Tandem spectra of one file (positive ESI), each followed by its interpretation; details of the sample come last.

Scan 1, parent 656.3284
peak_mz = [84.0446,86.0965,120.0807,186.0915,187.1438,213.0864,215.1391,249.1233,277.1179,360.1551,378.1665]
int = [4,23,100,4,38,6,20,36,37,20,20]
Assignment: C33H46N5O9+; most likely C33H45N5O9 as [M+H]+. No structure assigned. Likely class: Carboxylic acids and derivatives. RT = 218 s.
Peak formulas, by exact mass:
m/z 84.0446 C4H6NO+
m/z 86.0965 C5H12N+
m/z 120.0807 C8H10N+
m/z 186.0915 C12H12NO+
m/z 187.1438 C9H19N2O2+
m/z 213.0864 C9H13N2O4+
m/z 215.1391 C10H19N2O3+
m/z 249.1233 C13H17N2O3+
m/z 277.1179 C14H17N2O4+
m/z 360.1551 C18H22N3O5+
m/z 378.1665 C18H24N3O6+
Chance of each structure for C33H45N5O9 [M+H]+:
0.07 CCC(C)C(NC(=O)C(NC(=O)C(CCC(=O)O)NC(=O)C(N)Cc1ccccc1)C(C)O)C(=O)NC(Cc1ccccc1)C(=O)O (in silico)
0.06 CC(C)CC(NC(=O)C(NC(=O)C(CCC(=O)O)NC(=O)C(N)Cc1ccccc1)C(C)O)C(=O)NC(Cc1ccccc1)C(=O)O (in silico)
0.87 other

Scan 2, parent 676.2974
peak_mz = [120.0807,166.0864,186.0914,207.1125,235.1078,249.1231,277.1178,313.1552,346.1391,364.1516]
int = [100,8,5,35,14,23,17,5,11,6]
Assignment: C35H42N5O9+; most likely C35H41N5O9 as [M+H]+. No structure assigned. Likely class: Carboxylic acids and derivatives. RT = 219 s.
Peak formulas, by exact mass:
m/z 120.0807 C8H10N+
m/z 166.0864 C9H12NO2+
m/z 186.0914 C12H12NO+
m/z 207.1125 C11H15N2O2+
m/z 235.1078 C12H15N2O3+
m/z 249.1231 C13H17N2O3+
m/z 277.1178 C14H17N2O4+
m/z 313.1552 C18H21N2O3+
m/z 346.1391 C17H20N3O5+
Chance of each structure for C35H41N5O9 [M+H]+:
0.19 NC(Cc1ccccc1)C(=O)NC(CCC(=O)O)C(=O)NC(CO)C(=O)NC(Cc1ccccc1)C(=O)NC(Cc1ccccc1)C(=O)O (in silico)
0.03 NC(CO)C(=O)NC(Cc1ccccc1)C(=O)NC(CCC(=O)O)C(=O)NC(Cc1ccccc1)C(=O)NC(Cc1ccccc1)C(=O)O (in silico)
0.78 other

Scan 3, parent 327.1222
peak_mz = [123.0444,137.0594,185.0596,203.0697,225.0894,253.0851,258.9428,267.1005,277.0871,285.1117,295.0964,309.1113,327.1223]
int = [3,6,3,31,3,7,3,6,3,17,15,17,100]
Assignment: Composition C19H19O5+; not identified further. RT = 225 s.
Peak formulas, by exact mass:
m/z 123.0444 C7H7O2+
m/z 137.0594 C8H9O2+
m/z 185.0596 C12H9O2+
m/z 203.0697 C12H11O3+
m/z 253.0851 C16H13O3+
m/z 267.1005 C17H15O3+
m/z 285.1117 C17H17O4+
m/z 295.0964 C18H15O4+
m/z 309.1113 C19H17O4+
m/z 327.1223 C19H19O5+ (precursor)

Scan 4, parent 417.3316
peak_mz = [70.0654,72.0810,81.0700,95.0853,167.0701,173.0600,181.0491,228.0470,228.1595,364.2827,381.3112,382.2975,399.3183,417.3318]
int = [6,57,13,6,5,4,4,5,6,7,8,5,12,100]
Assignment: Composition C22H45N2O5+; not identified further. RT = 230 s.
Peak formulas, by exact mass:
m/z 70.0654 C4H8N+
m/z 72.0810 C4H10N+
m/z 81.0700 C6H9+
m/z 95.0853 C7H11+
m/z 167.0701 C9H11O3+
m/z 173.0600 C11H9O2+
m/z 181.0491 C9H9O4+
m/z 228.1595 C12H22NO3+
m/z 381.3112 C22H41N2O3+
m/z 417.3318 C22H45N2O5+ (precursor)

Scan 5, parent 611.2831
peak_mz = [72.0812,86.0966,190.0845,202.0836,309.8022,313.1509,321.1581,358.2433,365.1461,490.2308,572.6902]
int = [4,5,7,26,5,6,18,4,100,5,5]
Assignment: C33H40N4NaO6+; most likely C33H40N4O6 as [M+Na]+. No structure assigned. RT = 231 s.
Peak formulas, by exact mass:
m/z 72.0812 C4H10N+
m/z 86.0966 C5H12N+
m/z 190.0845 C9H13NNaO2+
m/z 202.0836 C10H13NNaO2+
m/z 321.1581 C18H22N2NaO2+
m/z 490.2308 C26H33N3NaO5+
Chance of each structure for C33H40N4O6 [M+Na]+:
0.46 C=CC1=C(C)C(Cc2[nH]c(Cc3[nH]c(CC4NC(=O)C(C)=C4C=C)c(C)c3CCC(=O)O)c(CCC(=O)O)c2C)NC1=O
0.04 C=CC1=C(C)C(Cc2[nH]c(Cc3[nH]c(CC4NC(=O)C(C=C)=C4C)c(C)c3CCC(=O)O)c(CCC(=O)O)c2C)NC1=O (in silico)
0.50 other

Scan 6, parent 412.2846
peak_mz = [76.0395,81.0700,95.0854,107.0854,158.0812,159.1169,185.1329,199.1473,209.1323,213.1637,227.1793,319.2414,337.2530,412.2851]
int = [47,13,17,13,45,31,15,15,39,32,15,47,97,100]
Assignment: C26H38NO3+; most likely C26H41NO5 as [M+H-2H2O]+. No structure assigned. Likely class: Steroids and steroid derivatives. RT = 240 s.
Peak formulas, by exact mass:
m/z 76.0395 C2H6NO2+
m/z 81.0700 C6H9+
m/z 95.0854 C7H11+
m/z 107.0854 C8H11+
m/z 158.0812 C7H12NO3+
m/z 159.1169 C12H15+
m/z 185.1329 C14H17+
m/z 199.1473 C15H19+
m/z 209.1323 C16H17+
m/z 213.1637 C16H21+
m/z 227.1793 C17H23+
m/z 319.2414 C24H31+
m/z 337.2530 C24H33O+
m/z 412.2851 C26H38NO3+ (precursor)

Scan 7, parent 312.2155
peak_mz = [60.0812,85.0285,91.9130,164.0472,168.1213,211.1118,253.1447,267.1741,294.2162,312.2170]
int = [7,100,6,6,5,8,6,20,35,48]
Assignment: CAR 10:2, C17H29NO4, [M+H]+; acylcarnitine by its class-specific fragments. RT = 241 s.
Peak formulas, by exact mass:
m/z 60.0812 C3H10N+
m/z 85.0285 C4H5O2+
m/z 312.2170 C17H30NO4+ (precursor)

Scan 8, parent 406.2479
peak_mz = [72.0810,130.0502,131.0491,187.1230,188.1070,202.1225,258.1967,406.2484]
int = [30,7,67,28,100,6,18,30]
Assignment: C25H32N3O2+; most likely C25H31N3O2 as [M+H]+. No structure assigned. RT = 243 s.
Peak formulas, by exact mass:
m/z 72.0810 C4H10N+
m/z 131.0491 C9H7O+
m/z 187.1230 C12H15N2+
m/z 188.1070 C12H14NO+
m/z 202.1225 C13H16NO+
m/z 258.1967 C16H24N3+
m/z 406.2484 C25H32N3O2+ (precursor)
Chance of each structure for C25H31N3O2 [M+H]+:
0.26 Maytenine, O=C(C=Cc1ccccc1)NCCCCNCCCNC(=O)C=Cc1ccccc1
0.07 NCCCCN(CCCNC(=O)C=Cc1ccccc1)C(=O)C=Cc1ccccc1 (in silico)
0.67 other

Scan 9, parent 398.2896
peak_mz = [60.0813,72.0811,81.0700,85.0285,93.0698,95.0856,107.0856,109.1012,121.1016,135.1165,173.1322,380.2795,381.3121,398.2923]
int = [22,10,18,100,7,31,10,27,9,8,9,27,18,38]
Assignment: Lipid: CAR 15:2;O (C22H39NO5, [M+H]+). RT = 246 s.
Peak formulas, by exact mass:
m/z 60.0813 C3H10N+
m/z 72.0811 C4H10N+
m/z 81.0700 C6H9+
m/z 85.0285 C4H5O2+
m/z 93.0698 C7H9+
m/z 95.0856 C7H11+
m/z 107.0856 C8H11+
m/z 109.1012 C8H13+
m/z 121.1016 C9H13+
m/z 135.1165 C10H15+
m/z 173.1322 C13H17+
m/z 380.2795 C22H38NO4+
m/z 398.2923 C22H40NO5+ (precursor)

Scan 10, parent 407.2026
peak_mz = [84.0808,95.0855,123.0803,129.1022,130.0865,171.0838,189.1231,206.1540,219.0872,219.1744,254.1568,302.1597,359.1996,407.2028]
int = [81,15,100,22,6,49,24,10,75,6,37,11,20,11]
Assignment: C18H35N2O4S2+; most likely C18H34N2O4S2 as [M+H]+. No structure assigned. Likely class: Carboxylic acids and derivatives. RT = 249 s.
Peak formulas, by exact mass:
m/z 84.0808 C5H10N+
m/z 95.0855 C7H11+
m/z 123.0803 C8H11O+
m/z 129.1022 C6H13N2O+
m/z 130.0865 C6H12NO2+
m/z 171.0838 C9H15OS+
m/z 189.1231 C8H17N2O3+
m/z 206.1540 C13H20NO+
m/z 219.0872 C10H19OS2+
m/z 219.1744 C15H23O+
m/z 254.1568 C14H24NOS+
m/z 302.1597 C15H28NOS2+
m/z 359.1996 C17H31N2O4S+
m/z 407.2028 C18H35N2O4S2+ (precursor)
Chance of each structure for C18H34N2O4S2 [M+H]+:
0.12 CSCCC(CCCCC(=O)NCCCCC(NC(C)=O)C(=O)O)SC (in silico)
0.88 other

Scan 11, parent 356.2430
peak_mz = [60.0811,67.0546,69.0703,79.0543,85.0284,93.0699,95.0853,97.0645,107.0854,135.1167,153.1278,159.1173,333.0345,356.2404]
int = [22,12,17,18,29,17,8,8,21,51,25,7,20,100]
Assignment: Fragments are those of a acylcarnitine. Mass fits CAR 12:2;O, C19H33NO5, as [M+H]+. RT = 252 s.
Peak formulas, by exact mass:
m/z 60.0811 C3H10N+
m/z 67.0546 C5H7+
m/z 69.0703 C5H9+
m/z 79.0543 C6H7+
m/z 85.0284 C4H5O2+
m/z 93.0699 C7H9+
m/z 95.0853 C7H11+
m/z 97.0645 C6H9O+
m/z 107.0854 C8H11+
m/z 135.1167 C10H15+
m/z 153.1278 C10H17O+
m/z 159.1173 C12H15+
m/z 356.2404 C19H34NO5+ (precursor)

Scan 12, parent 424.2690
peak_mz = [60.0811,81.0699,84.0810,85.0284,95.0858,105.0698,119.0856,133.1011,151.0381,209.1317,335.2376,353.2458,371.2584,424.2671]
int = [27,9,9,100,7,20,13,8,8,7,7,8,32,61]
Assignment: Level 3: CAR 16:4;O2 | C23H37NO6 | [M+H]+. RT = 260 s.
Peak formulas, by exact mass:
m/z 60.0811 C3H10N+
m/z 81.0699 C6H9+
m/z 84.0810 C5H10N+
m/z 85.0284 C4H5O2+
m/z 95.0858 C7H11+
m/z 105.0698 C8H9+
m/z 119.0856 C9H11+
m/z 133.1011 C10H13+
m/z 151.0381 C8H7O3+
m/z 209.1317 C16H17+
m/z 424.2671 C23H38NO6+ (precursor)

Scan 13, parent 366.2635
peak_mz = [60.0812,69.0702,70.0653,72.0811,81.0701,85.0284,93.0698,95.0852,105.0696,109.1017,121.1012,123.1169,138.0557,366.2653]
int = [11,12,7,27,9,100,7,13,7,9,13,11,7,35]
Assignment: Composition C21H36NO4+; not identified further. RT = 302 s.
Peak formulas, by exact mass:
m/z 60.0812 C3H10N+
m/z 69.0702 C5H9+
m/z 70.0653 C4H8N+
m/z 72.0811 C4H10N+
m/z 81.0701 C6H9+
m/z 85.0284 C4H5O2+
m/z 93.0698 C7H9+
m/z 95.0852 C7H11+
m/z 105.0696 C8H9+
m/z 109.1017 C8H13+
m/z 121.1012 C9H13+
m/z 123.1169 C9H15+
m/z 138.0557 C7H8NO2+
m/z 366.2653 C21H36NO4+ (precursor)

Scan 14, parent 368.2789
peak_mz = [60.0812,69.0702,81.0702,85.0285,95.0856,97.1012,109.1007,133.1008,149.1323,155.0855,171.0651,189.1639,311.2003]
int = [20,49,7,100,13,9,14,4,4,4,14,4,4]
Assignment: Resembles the [M+H]+ spectrum of CAR 18:2 (m/z 424.3421); the precursor differs by -C4H8. Likely C21H37NO4, observed as [M+H]+. Suggests C4H8 fewer (shorter chain). Treat the relationship as a lead only. RT = 306 s.
Peak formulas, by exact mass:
m/z 60.0812 C3H10N+
m/z 69.0702 C5H9+
m/z 81.0702 C6H9+
m/z 85.0285 C4H5O2+
m/z 95.0856 C7H11+
m/z 97.1012 C7H13+
m/z 109.1007 C8H13+
m/z 189.1639 C14H21+

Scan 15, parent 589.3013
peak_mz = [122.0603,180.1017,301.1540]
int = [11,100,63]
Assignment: C33H41N4O6+; most likely C33H40N4O6 as [M+H]+. No structure assigned. RT = 307 s.
Peak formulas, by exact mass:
m/z 122.0603 C7H8NO+
m/z 180.1017 C10H14NO2+
m/z 301.1540 C17H21N2O3+
Chance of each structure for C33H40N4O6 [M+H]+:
0.23 C=CC1=C(C)C(Cc2[nH]c(Cc3[nH]c(CC4NC(=O)C(C)=C4C=C)c(C)c3CCC(=O)O)c(CCC(=O)O)c2C)NC1=O
0.03 CCC1=C(C)C(=O)NC1=Cc1[nH]c(Cc2[nH]c(C=C3NC(=O)C(C)=C3CC)c(C)c2CCC(=O)O)c(CCC(=O)O)c1C
0.03 C=CC1=C(C)C(Cc2[nH]c(Cc3[nH]c(CC4NC(=O)C(C=C)=C4C)c(C)c3CCC(=O)O)c(CCC(=O)O)c2C)NC1=O (in silico)
0.71 other

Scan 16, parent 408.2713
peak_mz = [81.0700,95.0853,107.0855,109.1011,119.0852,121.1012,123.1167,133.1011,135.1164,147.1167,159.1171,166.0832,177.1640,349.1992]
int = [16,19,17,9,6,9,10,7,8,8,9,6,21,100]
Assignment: Composition C21H39NNaO5+; not identified further. This ion alone may not settle the call. RT = 308 s.
Peak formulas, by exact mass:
m/z 81.0700 C6H9+
m/z 95.0853 C7H11+
m/z 107.0855 C8H11+
m/z 109.1011 C8H13+
m/z 119.0852 C9H11+
m/z 121.1012 C9H13+
m/z 123.1167 C9H15+
m/z 133.1011 C10H13+
m/z 135.1164 C10H15+
m/z 147.1167 C11H15+
m/z 159.1171 C12H15+
m/z 166.0832 C7H13NNaO2+
m/z 177.1640 C13H21+
m/z 349.1992 C18H30NaO5+

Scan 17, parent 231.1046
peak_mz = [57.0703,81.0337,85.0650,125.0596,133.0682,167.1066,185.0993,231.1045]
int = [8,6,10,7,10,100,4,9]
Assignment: Best ion formula, uncertain: C11H19O3S+. RT = 311 s.
Peak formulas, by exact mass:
m/z 57.0703 C4H9+
m/z 81.0337 C5H5O+
m/z 85.0650 C5H9O+
m/z 125.0596 C7H9O2+
m/z 133.0682 C6H13OS+
m/z 167.1066 C10H15O2+
m/z 185.0993 C10H17OS+
m/z 231.1045 C11H19O3S+ (precursor)

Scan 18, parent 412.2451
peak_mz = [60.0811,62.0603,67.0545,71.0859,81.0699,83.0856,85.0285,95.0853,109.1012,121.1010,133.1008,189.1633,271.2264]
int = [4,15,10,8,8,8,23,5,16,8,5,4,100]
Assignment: Level 3: LPE 13:0 | C18H38NO7P | [M+H]+. RT = 313 s.
Peak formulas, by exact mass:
m/z 62.0603 C2H8NO+
m/z 67.0545 C5H7+
m/z 71.0859 C5H11+
m/z 81.0699 C6H9+
m/z 83.0856 C6H11+
m/z 85.0285 C4H5O2+
m/z 95.0853 C7H11+
m/z 109.1012 C8H13+
m/z 121.1010 C9H13+
m/z 133.1008 C10H13+
m/z 189.1633 C14H21+
m/z 271.2264 C16H31O3+

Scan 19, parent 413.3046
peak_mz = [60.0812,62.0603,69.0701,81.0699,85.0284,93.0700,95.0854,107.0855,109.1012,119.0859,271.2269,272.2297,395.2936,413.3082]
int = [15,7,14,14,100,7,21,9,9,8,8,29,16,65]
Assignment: No confident match or formula. RT = 314 s

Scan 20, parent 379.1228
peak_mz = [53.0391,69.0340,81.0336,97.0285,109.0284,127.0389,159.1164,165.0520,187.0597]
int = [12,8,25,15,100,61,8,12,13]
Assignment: Composition C15H23O11+; not identified further. RT = 330 s.
Peak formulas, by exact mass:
m/z 53.0391 C4H5+
m/z 69.0340 C4H5O+
m/z 81.0336 C5H5O+
m/z 97.0285 C5H5O2+
m/z 109.0284 C6H5O2+
m/z 127.0389 C6H7O3+
m/z 159.1164 C12H15+
m/z 187.0597 C8H11O5+

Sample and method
Organism or sample type: Mus musculus
Acquired on: Q Exactive
Study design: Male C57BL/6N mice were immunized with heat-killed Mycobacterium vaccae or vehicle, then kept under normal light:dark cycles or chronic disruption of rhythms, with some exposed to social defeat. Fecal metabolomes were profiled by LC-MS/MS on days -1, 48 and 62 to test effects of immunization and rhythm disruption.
This injection: strain: C57BL/6N; latitude and longitude as deposited: 40.10 N, 107.25 W; time: day -1; setting: normal light:dark cycle; material: feces; social defeat: SHC; treatment: heat-killed Mycobacterium vaccae immunization (vs vehicle); method: C18 reverse phase, positive mode, Q Exactive
Title: ONR Primary - Stool
Tags: GNPS, stool, sleep, metabolomics
